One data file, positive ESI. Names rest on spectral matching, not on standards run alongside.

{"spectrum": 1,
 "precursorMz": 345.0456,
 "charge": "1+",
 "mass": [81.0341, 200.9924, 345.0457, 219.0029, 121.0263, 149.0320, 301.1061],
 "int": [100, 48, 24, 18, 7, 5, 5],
 "annotation": ["C5H5O+", "C5H7NaO5P+", "precursor", "C5H9NaO6P+", "C5H6NaO2+", "C5H6N2NaO2+", ""]}
Annotation: Neutral formula C10H15N2O8P ([M+Na]+); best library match Thymidine 5'-monophosphate, SMILES Cc1cn(C2CC(O)C(COP(=O)(O)O)O2)c(=O)[nH]c1=O. Retention time: 15.8 min.

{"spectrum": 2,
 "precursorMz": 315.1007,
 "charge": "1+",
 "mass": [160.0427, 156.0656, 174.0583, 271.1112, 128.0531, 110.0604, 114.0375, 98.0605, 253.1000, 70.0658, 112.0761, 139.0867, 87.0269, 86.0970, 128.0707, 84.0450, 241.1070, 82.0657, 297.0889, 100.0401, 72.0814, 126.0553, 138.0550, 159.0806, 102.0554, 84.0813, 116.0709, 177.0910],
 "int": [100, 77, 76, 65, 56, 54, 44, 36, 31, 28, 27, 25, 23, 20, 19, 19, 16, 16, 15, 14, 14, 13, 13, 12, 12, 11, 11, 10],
 "annotation": ["C6H10NO2S+", "C7H10NO3+", "C7H12NO2S+", "C12H19N2O3S+ (loss of CO2)", "C6H10NS+", "C6H8NO+", "C5H8NS+", "C5H8NO+", "C12H17N2O2S+ (loss of CH2O3)", "C4H8N+", "C6H10NO+", "C7H11N2O+", "C4H7S+", "C5H12N+", "C6H10NO2+", "C4H6NO+", "C12H17O5+ (loss of CH2N2S)", "C5H8N+", "", "C4H6NO2+", "C4H10N+", "C6H8NO2+", "C7H8NO2+", "C11H11O+", "C4H8NO2+", "C5H10N+", "C5H10NO2+", "C11H13O2+"]}
Annotation: Ion C13H19N2O5S+, likely [M+H]+ of C13H18N2O5S; structure open. Confidence 0.96. Retention time: 15.6 min.

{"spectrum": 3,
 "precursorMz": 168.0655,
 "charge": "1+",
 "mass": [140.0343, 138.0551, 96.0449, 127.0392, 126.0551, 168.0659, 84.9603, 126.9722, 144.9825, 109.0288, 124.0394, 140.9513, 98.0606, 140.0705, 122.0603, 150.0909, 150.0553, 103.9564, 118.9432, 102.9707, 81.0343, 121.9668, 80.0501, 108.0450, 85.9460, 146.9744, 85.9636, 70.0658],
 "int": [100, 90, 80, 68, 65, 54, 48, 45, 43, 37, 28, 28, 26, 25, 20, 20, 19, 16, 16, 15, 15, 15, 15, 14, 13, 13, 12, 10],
 "annotation": ["C6H6NO3+ (loss of C2H4)", "C7H8NO2+ (loss of CH2O)", "C5H6NO+ (loss of C3H4O2)", "C6H7O3+ (loss of C2H3N)", "C6H8NO2+ (loss of C2H2O)", "precursor", "", "", "", "C6H5O2+ (loss of C2H5NO)", "C6H6NO2+ (loss of C2H4O)", "", "C5H8NO+ (loss of C3H2O2)", "C7H10NO2+ (loss of CO)", "C7H8NO+ (loss of CH2O2)", "", "C8H8NO2+ (loss of H2O)", "", "", "", "C5H5O+ (loss of C3H5NO2)", "", "C5H6N+ (loss of C3H4O3)", "C6H6NO+ (loss of C2H4O2)", "", "", "", "C4H8N+ (loss of C4H2O3)"]}
Annotation: Composition C8H10NO3+; not identified further. Confidence 1.00. Retention time: 16.0 min.

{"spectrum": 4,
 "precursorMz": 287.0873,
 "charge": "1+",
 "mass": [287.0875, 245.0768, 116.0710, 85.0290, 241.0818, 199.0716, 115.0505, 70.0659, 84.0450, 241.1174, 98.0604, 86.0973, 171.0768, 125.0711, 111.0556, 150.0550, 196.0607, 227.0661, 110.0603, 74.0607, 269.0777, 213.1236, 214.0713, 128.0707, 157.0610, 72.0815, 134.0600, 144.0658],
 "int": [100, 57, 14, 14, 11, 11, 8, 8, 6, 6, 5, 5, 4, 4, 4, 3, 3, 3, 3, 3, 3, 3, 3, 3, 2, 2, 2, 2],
 "annotation": ["precursor", "C9H13N2O6+ (loss of C2H2O)", "C5H10NO2+", "C4H5O2+", "C10H13N2O5+ (loss of CH2O2)", "C8H11N2O4+ (loss of C3H4O3)", "C4H7N2O2+", "C4H8N+", "C4H6NO+", "", "C5H8NO+", "C5H12N+", "C7H11N2O3+", "C6H9N2O+", "C5H7N2O+", "C8H8NO2+", "C9H10NO4+ (loss of C2H5NO3)", "C9H11N2O5+ (loss of C2H4O2)", "C6H8NO+", "C3H8NO+", "C11H13N2O6+ (loss of H2O)", "", "C9H12NO5+ (loss of C2H3NO2)", "C6H10NO2+", "C6H9N2O3+", "C4H10N+", "C8H8NO+", "C6H10NO3+"]}
Annotation: Composition C11H15N2O7+; not identified further. Likely class: Carboxylic acids and derivatives. Confidence 0.99. Retention time: 15.6 min.

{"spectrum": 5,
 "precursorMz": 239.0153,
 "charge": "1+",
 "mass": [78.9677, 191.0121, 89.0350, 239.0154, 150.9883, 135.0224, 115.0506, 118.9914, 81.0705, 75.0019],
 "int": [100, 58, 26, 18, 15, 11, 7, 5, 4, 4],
 "annotation": ["CH3S2+", "C5H7N2O4S+ (loss of CH4S)", "C2H5N2O2+", "precursor", "C4H7O2S2+ (loss of C2H4N2O2)", "C3H7N2O2S+", "C4H7N2O2+", "C2H3N2O2S+", "C6H9+", ""]}
Annotation: Ion C6H11N2O4S2+; neutral C6H10N2O4S2, RDBE 3; structure open. Retention time: 15.8 min.

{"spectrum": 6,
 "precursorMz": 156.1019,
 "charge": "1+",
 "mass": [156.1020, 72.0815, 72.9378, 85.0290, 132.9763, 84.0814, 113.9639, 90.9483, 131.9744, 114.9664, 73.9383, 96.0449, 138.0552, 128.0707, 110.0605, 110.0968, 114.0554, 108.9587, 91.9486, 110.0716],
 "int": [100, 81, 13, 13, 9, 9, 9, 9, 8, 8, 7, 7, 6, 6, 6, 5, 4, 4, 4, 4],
 "annotation": ["precursor", "C4H10N+ (loss of C4H4O2)", "", "C4H5O2+ (loss of C4H9N)", "", "C5H10N+ (loss of C3H4O2)", "", "", "", "", "", "C5H6NO+ (loss of C3H8O)", "", "C6H10NO2+ (loss of C2H4)", "C6H8NO+ (loss of C2H6O)", "C7H12N+ (loss of CH2O2)", "C5H8NO2+ (loss of C3H6)", "", "", ""]}
Annotation: Composition C8H14NO2+; not identified further. Confidence 0.98. Retention time: 15.8 min.

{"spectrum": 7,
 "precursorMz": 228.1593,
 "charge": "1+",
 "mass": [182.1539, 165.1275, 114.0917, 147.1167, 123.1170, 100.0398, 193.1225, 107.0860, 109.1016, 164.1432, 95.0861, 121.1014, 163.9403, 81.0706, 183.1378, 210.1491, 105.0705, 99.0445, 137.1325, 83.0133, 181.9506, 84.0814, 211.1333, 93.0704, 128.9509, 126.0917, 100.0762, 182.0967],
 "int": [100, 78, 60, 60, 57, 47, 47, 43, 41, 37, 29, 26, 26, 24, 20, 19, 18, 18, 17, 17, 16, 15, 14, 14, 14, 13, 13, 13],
 "annotation": ["C11H20NO+ (loss of CH2O2)", "C11H17O+ (loss of CH5NO2)", "C6H12NO+", "C11H15+ (loss of CH7NO3)", "C9H15+", "C4H6NO2+", "C12H17O2+ (loss of H2O + NH3)", "C8H11+", "C8H13+", "C11H18N+ (loss of CH2O2 + H2O)", "C7H11+", "C9H13+", "", "C6H9+", "C11H19O2+ (loss of CH3NO)", "C12H20NO2+ (loss of H2O)", "C8H9+", "C5H7O2+", "C10H17+ (loss of C2H5NO3)", "C4H3O2+", "", "C5H10N+", "C12H19O3+ (loss of NH3)", "C7H9+", "", "C7H12NO+", "C5H10NO+", ""]}
Annotation: Composition C12H22NO3+; not identified further. Confidence 1.00. Retention time: 15.8 min.

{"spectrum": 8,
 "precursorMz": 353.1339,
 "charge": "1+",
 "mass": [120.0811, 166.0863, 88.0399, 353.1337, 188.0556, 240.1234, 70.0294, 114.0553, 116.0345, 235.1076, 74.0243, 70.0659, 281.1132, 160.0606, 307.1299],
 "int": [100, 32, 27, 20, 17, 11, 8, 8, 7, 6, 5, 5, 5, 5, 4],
 "annotation": ["C8H10N+", "C9H12NO2+", "C3H6NO2+", "precursor", "C7H10NO5+", "C12H18NO4+", "C3H4NO+", "C5H8NO2+", "C4H6NO3+", "C12H15N2O3+", "C2H4NO2+", "C4H8N+", "C13H17N2O5+ (loss of C3H4O2)", "C6H10NO4+", "C15H19N2O5+ (loss of CH2O2)"]}
Annotation: Ion C16H21N2O7+, likely [M+H]+ of C16H20N2O7; structure open. Confidence 0.98. Retention time: 15.6 min.

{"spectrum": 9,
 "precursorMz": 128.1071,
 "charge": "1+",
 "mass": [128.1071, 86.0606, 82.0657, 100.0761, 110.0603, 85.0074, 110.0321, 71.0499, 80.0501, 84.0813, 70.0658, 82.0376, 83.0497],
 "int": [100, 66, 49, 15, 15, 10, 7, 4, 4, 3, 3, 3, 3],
 "annotation": ["precursor", "C4H8NO+ (loss of C3H6)", "C5H8N+ (loss of C2H6O)", "C5H10NO+ (loss of C2H4)", "", "", "", "C4H7O+ (loss of C3H7N)", "C5H6N+ (loss of C2H8O)", "C5H10N+ (loss of C2H4O)", "C4H8N+ (loss of C3H6O)", "", "C5H7O+ (loss of C2H7N)"]}
Annotation: Composition C7H14NO+; not identified further. Confidence 0.95. Retention time: 15.9 min.

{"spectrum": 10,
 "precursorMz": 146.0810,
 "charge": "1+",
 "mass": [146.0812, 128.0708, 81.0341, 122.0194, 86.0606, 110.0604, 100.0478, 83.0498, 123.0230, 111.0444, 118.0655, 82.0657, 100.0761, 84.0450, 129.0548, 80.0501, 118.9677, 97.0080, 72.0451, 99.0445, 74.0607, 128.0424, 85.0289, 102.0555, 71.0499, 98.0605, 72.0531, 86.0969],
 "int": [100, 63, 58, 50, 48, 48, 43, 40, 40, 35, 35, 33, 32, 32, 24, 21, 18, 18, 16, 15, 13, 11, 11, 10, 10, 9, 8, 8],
 "annotation": ["precursor", "C6H10NO2+ (loss of H2O)", "C5H5O+ (loss of CH7NO2)", "", "C4H8NO+ (loss of C2H4O2)", "C6H8NO+ (loss of 2 H2O)", "", "C5H7O+ (loss of CH5NO2)", "", "C6H7O2+ (loss of H2O + NH3)", "", "C5H8N+ (loss of CH2O2 + H2O)", "C5H10NO+ (loss of CH2O2)", "C4H6NO+ (loss of C2H6O2)", "C6H9O3+ (loss of NH3)", "C5H6N+ (loss of CH6O3)", "", "", "C3H6NO+ (loss of C3H6O2)", "C5H7O2+ (loss of CH5NO)", "C3H8NO+ (loss of C3H4O2)", "", "C4H5O2+ (loss of C2H7NO)", "C4H8NO2+ (loss of C2H4O)", "C4H7O+ (loss of C2H5NO2)", "C5H8NO+ (loss of CH4O2)", "", ""]}
Annotation: Composition C6H12NO3+; not identified further. Confidence 1.00. Retention time: 15.8 min.

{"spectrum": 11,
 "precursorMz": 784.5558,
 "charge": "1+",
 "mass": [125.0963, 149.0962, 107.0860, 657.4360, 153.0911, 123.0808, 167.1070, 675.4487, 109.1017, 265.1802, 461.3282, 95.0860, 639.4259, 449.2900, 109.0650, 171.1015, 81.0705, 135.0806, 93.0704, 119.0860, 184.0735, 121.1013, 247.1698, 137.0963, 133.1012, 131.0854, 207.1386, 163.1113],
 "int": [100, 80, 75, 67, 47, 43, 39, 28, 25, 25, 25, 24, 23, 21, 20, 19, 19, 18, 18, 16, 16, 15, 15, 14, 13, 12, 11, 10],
 "annotation": ["C8H13O+", "C10H13O+", "C8H11+", "", "C9H13O2+", "C8H11O+", "C10H15O2+", "", "C8H13+", "C16H25O3+", "C28H45O5+", "C7H11+", "", "C26H41O6+", "C7H9O+", "C9H15O3+", "C6H9+", "C9H11O+", "C7H9+", "C9H11+", "C9H12O4+•", "C9H13+", "C16H23O2+", "C9H13O+", "C10H13+", "C10H11+", "C13H19O2+", "C11H15O+"]}
Annotation: Ion C43H78NO11+, likely [M+NH4]+ of C43H74O11; structure open. Confidence 0.91. Retention time: 15.2 min.

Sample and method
Sample origin: Streptomyces clavuligerus
Acquired on: Q Exactive
Sample metadata: extract: methanol; genotype: nocE overexpression
Study: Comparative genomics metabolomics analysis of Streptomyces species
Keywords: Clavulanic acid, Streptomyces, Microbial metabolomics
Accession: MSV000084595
